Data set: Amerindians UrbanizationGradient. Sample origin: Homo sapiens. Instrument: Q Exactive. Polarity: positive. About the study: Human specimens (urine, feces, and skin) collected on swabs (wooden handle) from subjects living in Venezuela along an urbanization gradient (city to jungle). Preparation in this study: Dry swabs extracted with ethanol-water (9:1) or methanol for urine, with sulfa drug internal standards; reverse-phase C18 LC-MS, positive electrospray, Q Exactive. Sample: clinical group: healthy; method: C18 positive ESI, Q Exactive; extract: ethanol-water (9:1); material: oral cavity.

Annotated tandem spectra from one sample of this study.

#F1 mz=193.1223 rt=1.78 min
59.050	251	C3H7O+
93.070	173	C7H9+
105.070	122	C8H9+
107.086	111	C8H11+
133.065	79	C9H9O+
133.101	312
135.081	999
175.112	120	C12H15O+
179.034	102
193.122	102	C12H17O2+ (precursor)
Call: Composition C12H17O2+; not identified further.

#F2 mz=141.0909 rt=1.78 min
67.055	260	C5H7+
71.050	584	C4H7O+
81.070	478	C6H9+
95.049	309	C6H7O+
95.086	861	C7H11+
97.065	979	C6H9O+
99.044	999	C5H7O2+
113.096	287	C7H13O+
123.080	315
141.091	275	C8H13O2+ (precursor)
Call: Composition C8H13O2+; not identified further.

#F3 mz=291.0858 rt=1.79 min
123.044	523	C7H7O2+
139.039	999	C7H7O3+
147.044	187	C9H7O2+
151.039	43	C8H7O3+
161.060	41	C10H9O2+
165.055	161	C9H9O3+
207.065	87	C11H11O4+
291.086	58	C15H15O6+ (precursor)
Call: Putatively epicatechin (C15H14O6, [M+H]+): c1c(O)cc(O)c2c1OC(c1ccc(O)c(O)c1)C(O)C2 The isomer 3`,4,4`,5,7-Pentahydroxyflavan (Oc1cc(O)c2c(c1)OC(c1ccc(O)c(O)c1)CC2O) fits about as well.
